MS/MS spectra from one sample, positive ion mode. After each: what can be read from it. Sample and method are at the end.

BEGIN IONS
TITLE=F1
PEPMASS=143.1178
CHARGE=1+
55.055 1
59.061 5 C2H7N2+
79.054 1
81.070 28 C6H9+
83.049 1
87.055 7 C3H7N2O+
98.096 21 C6H12N+
115.123 8 C6H15N2+
125.107 1
126.091 21 C7H12NO+
143.118 100 C7H15N2O+ (precursor)
END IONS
C7H15N2O+; most likely C7H14N2O as [M+H]+. No structure assigned. Retention 13.9 min.

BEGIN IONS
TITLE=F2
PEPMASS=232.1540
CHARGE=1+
60.081 10 C3H10N+
71.049 2 C4H7O+
85.028 100 C4H5O2+
144.102 3 C7H14NO2+
173.081 11 C8H13O4+
232.154 12 C11H22NO4+ (precursor)
END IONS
[M]+ of CAR 4:0, C11H22NO4; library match, given at the level the spectrum supports. Retention 14.0 min.

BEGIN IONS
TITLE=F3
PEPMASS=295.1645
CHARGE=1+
86.096 4
91.054 3
119.049 5 C8H7O+
121.065 2
136.076 100 C8H10NO+
END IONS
H-Tyr-Leu-OH, CC(C)CC(NC(=O)C(N)Cc1ccc(O)cc1)C(=O)O or a close isomer (C15H22N2O4, [M+H]+). Likely class: Carboxylic acids and derivatives. Retention 14.0 min.
Possible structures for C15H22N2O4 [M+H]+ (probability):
  H-Tyr-Leu-OH, CC(C)CC(NC(=O)C(N)Cc1ccc(O)cc1)C(=O)O: 0.40
  H-Tyr-Ile-OH, CCC(C)C(NC(=O)C(N)Cc1ccc(O)cc1)C(=O)O: 0.09
  none of these: 0.51

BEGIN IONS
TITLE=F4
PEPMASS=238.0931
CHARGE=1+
177.065 17 C7H7N5O+•
178.072 69 C7H8N5O+
191.080 2
192.088 22 C8H10N5O+
193.059 3
193.072 5
194.067 24 C7H8N5O2+
202.072 8 C9H8N5O+
220.083 100 C9H10N5O2+
221.067 6
238.093 33 C9H12N5O3+ (precursor)
END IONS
C9H11N5O3, seen as [M+H]+. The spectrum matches Biopterin, c12ncc(C(O)C(C)O)nc1c(O)nc(=N)[nH]2 (MSI level 2). Retention 14.1 min.

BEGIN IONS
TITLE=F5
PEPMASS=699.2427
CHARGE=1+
60.045 39
103.039 13 C4H7O3+
121.028 56 C7H5O2+
126.055 40 C6H8NO2+
138.055 58 C7H8NO2+
144.066 64 C6H10NO3+
151.039 20 C8H7O3+
166.050 14 C8H8NO3+
167.034 69 C8H7O4+
168.065 21 C8H10NO3+
179.034 30 C9H7O4+
186.076 49 C8H12NO4+
196.060 22 C9H10NO4+
197.044 53 C9H9O5+
204.087 15 C8H14NO5+
214.071 26 C9H12NO5+
232.081 19 C9H14NO6+
274.092 100 C11H16NO7+
END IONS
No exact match. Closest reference: 3'-SLN, CC(=O)NC1C(O)OC(CO)C(OC2OC(CO)C(O)C(OC3(C(=O)O)CC(O)C(NC(C)=O)C(C(O)C(O)CO)O3)C2O)C1O ([M+H-H2O]+ 657.2349), shifted by +42.0106 (+C2H2O). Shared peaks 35, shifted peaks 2. That gives C27H43N2O19+. The scaffold is a hypothesis. Retention 14.2 min.

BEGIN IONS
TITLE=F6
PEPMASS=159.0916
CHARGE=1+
72.044 2
72.081 2
76.928 4
86.084 6
98.096 2
115.054 2
115.123 15
117.057 3
130.065 10 C9H8N+
132.081 58 C9H10N+
142.065 10 C10H8N+
159.092 100 C10H11N2+ (precursor)
END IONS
C10H11N2+; most likely C10H10N2 as [M+H]+. No structure assigned. Retention 14.2 min.
Possible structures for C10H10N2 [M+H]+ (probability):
  1,2,3,4-tetrahydropyrrolo[2,3-b]indole, c1ccc2c3c([nH]c2c1)NCC3: 0.14
  none of these: 0.86

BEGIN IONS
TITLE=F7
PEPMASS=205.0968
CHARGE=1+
118.065 7 C8H8N+
132.081 6 C9H10N+
144.081 17 C10H10N+
146.060 100 C9H8NO+
159.092 12 C10H11N2+
170.060 6 C11H8NO+
188.071 93 C11H10NO2+
END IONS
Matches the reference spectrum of Tryptophan. Formula C11H12N2O2, ion [M+H]+, structure NC(Cc1c[nH]c2ccccc12)C(=O)O. Ambiguous: O=C(O)CNCc1c[nH]c2ccccc12 fits too. Retention 14.2 min.

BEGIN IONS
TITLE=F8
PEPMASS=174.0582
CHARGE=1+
58.995 9 C2H3S+
70.065 14 C4H8N+
86.006 4 C3H4NS+
86.990 6 C3H3OS+
102.037 63 C4H8NS+
105.000 6 C3H5O2S+
128.053 100 C6H10NS+
146.064 2
174.058 59 C7H12NO2S+ (precursor)
END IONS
Composition C7H12NO2S+; not identified further. Likely class: Carboxylic acids and derivatives. Another ion of the same compound would help confirm this. Retention 14.3 min.

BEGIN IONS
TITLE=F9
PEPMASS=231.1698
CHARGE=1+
55.055 4 C4H7+
72.081 100 C4H10N+
86.096 25 C5H12N+
132.102 5 C6H14NO2+
END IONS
C11H23N2O3+; most likely C11H22N2O3 as [M+H]+. No structure assigned. Retention 14.3 min.
Possible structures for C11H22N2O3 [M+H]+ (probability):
  Valylleucine, CC(C)CC(NC(=O)C(N)C(C)C)C(=O)O: 0.08
  ValylIsoleucine, CCC(C)C(NC(=O)C(N)C(C)C)C(=O)O: 0.05
  none of these: 0.87

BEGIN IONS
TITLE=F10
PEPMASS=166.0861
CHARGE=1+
103.054 3 C8H7+
107.049 2 C7H7O+
120.081 100 C8H10N+
131.049 3 C9H7O+
166.086 2 C9H12NO2+ (precursor)
END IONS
[M+H]+ of Phenylalanine (C9H11NO2); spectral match. NC(Cc1ccccc1)C(=O)O A positional isomer or stereoisomer could give the same spectrum. Retention 14.3 min.

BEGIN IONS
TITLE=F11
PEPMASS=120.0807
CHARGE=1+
77.039 1
91.054 2 C7H7+
93.070 7 C7H9+
95.049 1
103.054 21 C8H7+
120.081 100 C8H10N+ (precursor)
END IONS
Composition C8H10N+; not identified further. May be an in-source fragment. Retention 14.3 min.

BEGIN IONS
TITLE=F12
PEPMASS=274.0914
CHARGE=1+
60.045 19 C2H6NO+
96.044 8 C5H6NO+
103.039 8 C4H7O3+
110.060 8 C6H8NO+
120.044 9 C7H6NO+
121.028 100 C7H5O2+
123.044 10 C7H7O2+
138.055 12 C7H8NO2+
150.055 15 C8H8NO2+
151.039 23 C8H7O3+
166.050 9 C8H8NO3+
167.034 25 C8H7O4+
172.060 8 C7H10NO4+
178.050 11 C9H8NO3+
179.034 10 C9H7O4+
196.060 16 C9H10NO4+
197.044 30 C9H9O5+
214.071 7 C9H12NO5+
END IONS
C11H16NO7+; most likely C11H19NO9 as [M+H-2H2O]+. No structure assigned. Likely class: Organooxygen compounds. Retention 14.4 min.
Possible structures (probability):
  N-acetylneuraminate, CC(=O)NC1C(O)CC(O)(C(=O)O)OC1C(O)C(O)CO as [M+H-2H2O]+: 0.30
  5-N-Acetyl-2-deoxy-2,3-didehydro-neuraminic acid, CC(=O)NC1C(O)C=C(C(=O)O)OC1C(O)C(O)CO as [M+H-H2O]+: 0.21
  N-acetyl-2,7-anhydro-alpha-neuraminic acid, CC(=O)NC1C(O)CC2(C(=O)O)OC(C(O)CO)C1O2 as [M+H-H2O]+: 0.04
  CC(=O)NC1C2CC(O)(OC1C(O)C(O)CO)C(=O)O2 as [M+H-H2O]+: 0.04
  none of these: 0.41

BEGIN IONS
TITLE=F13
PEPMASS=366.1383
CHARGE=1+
60.045 32 C2H6NO+
61.029 12 C2H5O2+
73.028 5 C3H5O2+
84.044 15 C4H6NO+
85.028 15 C4H5O2+
91.039 18 C3H7O3+
96.044 15 C5H6NO+
97.028 16 C5H5O2+
98.060 15 C5H8NO+
108.044 8 C6H6NO+
109.028 4 C6H5O2+
126.055 77 C6H8NO2+
127.039 13 C6H7O3+
138.055 92 C7H8NO2+
144.065 100 C6H10NO3+
168.065 26 C8H10NO3+
186.076 62 C8H12NO4+
204.087 15 C8H14NO5+
END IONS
Composition C14H24NO10+; not identified further. Retention 14.4 min.

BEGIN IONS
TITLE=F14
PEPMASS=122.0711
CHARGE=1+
54.034 3 C3H4N+
80.049 7 C5H6N+
81.045 72 C4H5N2+
104.071 3
122.071 100 C6H8N3+ (precursor)
END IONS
Composition C6H8N3+; not identified further. May be an in-source fragment. Retention 14.4 min.

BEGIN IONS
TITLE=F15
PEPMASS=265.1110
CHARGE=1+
81.045 3
86.096 6 C5H12N+
122.071 100 C6H8N3+
144.048 24 C6H10NOS+
223.998 3
END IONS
Composition C12H17N4OS+; not identified further. Likely class: Diazines. Retention 14.5 min.

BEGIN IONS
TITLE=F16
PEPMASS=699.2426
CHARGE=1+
60.045 40
121.028 55 C7H5O2+
126.055 40 C6H8NO2+
138.055 56 C7H8NO2+
144.065 61 C6H10NO3+
151.039 20 C8H7O3+
167.034 68 C8H7O4+
168.065 21 C8H10NO3+
179.034 28 C9H7O4+
186.076 45 C8H12NO4+
196.060 20 C9H10NO4+
197.044 52 C9H9O5+
204.086 14 C8H14NO5+
214.071 25 C9H12NO5+
215.055 14 C9H11O6+
232.081 20 C9H14NO6+
256.081 14 C11H14NO6+
274.092 100 C11H16NO7+
END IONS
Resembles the [M+H-H2O]+ spectrum of 3'-SLN (CC(=O)NC1C(O)OC(CO)C(OC2OC(CO)C(O)C(OC3(C(=O)O)CC(O)C(NC(C)=O)C(C(O)C(O)CO)O3)C2O)C1O, m/z 657.2349); the precursor differs by +C2H2O. (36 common, 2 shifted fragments) Ion formula C27H43N2O19+. The scaffold is a hypothesis. Retention 14.5 min.

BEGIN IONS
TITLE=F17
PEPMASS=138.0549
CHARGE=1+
69.034 28 C4H5O+
82.065 10 C5H8N+
96.044 78 C5H6NO+
96.896 3
97.028 6 C5H5O2+
110.060 6 C6H8NO+
138.055 100 C7H8NO2+ (precursor)
END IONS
Composition C7H8NO2+; not identified further. May be an in-source fragment. Retention 14.8 min.

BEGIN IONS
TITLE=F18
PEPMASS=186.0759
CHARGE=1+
60.045 4 C2H6NO+
81.033 4
84.044 6 C4H6NO+
96.044 14 C5H6NO+
97.028 6 C5H5O2+
98.060 14 C5H8NO+
99.044 2
109.028 7 C6H5O2+
126.055 34 C6H8NO2+
127.039 5 C6H7O3+
138.055 100 C7H8NO2+
144.065 52 C6H10NO3+
168.065 13 C8H10NO3+
186.076 16 C8H12NO4+ (precursor)
END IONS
Composition C8H12NO4+; not identified further. Retention 14.8 min.

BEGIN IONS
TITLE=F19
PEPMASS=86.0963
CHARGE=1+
56.050 7 C3H6N+
57.058 28
58.065 10 C3H8N+
69.070 99 C5H9+
86.096 100 C5H12N+ (precursor)
END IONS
Composition C5H12N+; not identified further. Retention 14.8 min.

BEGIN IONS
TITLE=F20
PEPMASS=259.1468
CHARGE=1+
58.065 13 C3H8N+
98.096 100 C6H12N+
129.018 4
138.128 2
146.027 4 C5H8NO2S+
202.090 3
259.147 8 C12H23N2O2S+ (precursor)
END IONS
Best ion formula, uncertain: C12H23N2O2S+. Retention 14.9 min.

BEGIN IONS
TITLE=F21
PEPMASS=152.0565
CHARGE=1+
109.051 1 C4H5N4+
110.035 3 C4H4N3O+
128.045 1
135.030 8 C5H3N4O+
152.057 100 C5H6N5O+ (precursor)
END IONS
Composition C5H6N5O+; not identified further. Retention 14.9 min.

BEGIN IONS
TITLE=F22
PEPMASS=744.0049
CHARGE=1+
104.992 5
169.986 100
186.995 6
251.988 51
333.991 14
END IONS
Not annotated. Retention 15.6 min.

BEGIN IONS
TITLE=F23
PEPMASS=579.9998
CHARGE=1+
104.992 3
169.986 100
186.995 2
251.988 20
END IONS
Not annotated. Retention 15.7 min.

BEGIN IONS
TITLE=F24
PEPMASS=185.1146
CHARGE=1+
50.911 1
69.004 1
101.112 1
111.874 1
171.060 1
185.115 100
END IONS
Unassigned. Retention 15.9 min.

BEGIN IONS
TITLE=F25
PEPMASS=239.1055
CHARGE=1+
70.065 1 C4H8N+
84.081 1 C5H10N+
88.076 6 C4H10NO+
112.100 2
128.094 1
131.118 19 C6H15N2O+
143.118 1 C7H15N2O+
152.038 3 C4H10NO3S+
164.038 1 C5H10NO3S+
192.056 1
221.095 1 C8H17N2O3S+
237.090 1
239.106 100 C8H19N2O4S+ (precursor)
END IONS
Putatively 4-(2-Hydroxyethyl)-1-piperazineethanesulfonic acid (C8H18N2O4S, [M+H]+): O=S(=O)([O-])CCN1CC[NH+](CCO)CC1. Retention 16.2 min.

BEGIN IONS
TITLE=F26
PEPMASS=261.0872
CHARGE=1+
84.081 1 C5H10N+
100.076 1 C5H10NO+
130.977 1 C2H4NaO3S+
131.118 1 C6H15N2O+
143.118 1 C7H15N2O+
153.100 1 C6H14N2NaO+
157.134 10 C8H17N2O+
174.020 3 C4H9NNaO3S+
259.072 1
261.088 100 C8H18N2NaO4S+ (precursor)
END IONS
C8H18N2O4S, seen as [M+Na]+; assigned to 4-(2-Hydroxyethyl)-1-piperazineethanesulfonic acid, O=S(=O)(O)CCN1CCN(CCO)CC1. Likely class: Diazinanes. Retention 16.3 min.
Possible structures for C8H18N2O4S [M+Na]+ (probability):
  4-(2-Hydroxyethyl)-1-piperazineethanesulfonic acid, O=S(=O)(O)CCN1CCN(CCO)CC1: 0.96
  none of these: 0.04

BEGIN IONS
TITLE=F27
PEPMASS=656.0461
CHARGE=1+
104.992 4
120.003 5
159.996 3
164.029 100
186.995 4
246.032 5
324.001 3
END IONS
Formula only (level 4): C25H14FN7O12S, [M+H]+. Retention 17.3 min.

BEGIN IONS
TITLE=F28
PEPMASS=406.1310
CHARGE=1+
143.031 1 C4H8NaO4+
185.042 1 C6H10NaO5+
203.053 4 C6H12NaO6+
208.058 1 C8H11NNaO4+
226.068 6 C8H13NNaO5+
244.079 14 C8H15NNaO6+
245.063 1 C8H14NaO7+
305.084 11 C10H18NaO9+
328.100 1 C12H19NNaO8+
346.109 1
388.121 18 C14H23NNaO10+
406.131 100 C14H25NNaO11+ (precursor)
END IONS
C14H25NO11, seen as [M+Na]+. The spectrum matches Gal.beta.1-4GlcNAc, CC(=O)NC1C(O)OC(CO)C(OC2OC(CO)C(O)C(O)C2O)C1O (MSI level 2). No standard was run, so an isomer is possible. Retention 17.4 min.

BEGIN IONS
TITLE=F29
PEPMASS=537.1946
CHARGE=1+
86.096 12 C5H12N+
104.107 61 C5H14NO+
221.018 100
280.091 44 C8H20NNaO6P+
END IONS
Composition C16H40N2NaO12P2+; not identified further. Likely class: Glycerophospholipids. Retention 17.8 min.
Possible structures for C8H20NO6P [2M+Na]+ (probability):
  Glycero-3-phosphocholine, C[N+](C)(C)CCOP(=O)([O-])OCC(O)CO: 0.30
  none of these: 0.70

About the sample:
Sample origin: Mus musculus
Mass spectrometer: Thermo Exactive Plus Orbitrap
This injection: material: bone marrow-derived macrophages; method: HILIC, positive mode; time: 9 h; genotype: wild type; treatment: LPS; chromatography: HILIC; XBridge BEH Amide (150 x 2.1mm, 2.5um)
Dataset: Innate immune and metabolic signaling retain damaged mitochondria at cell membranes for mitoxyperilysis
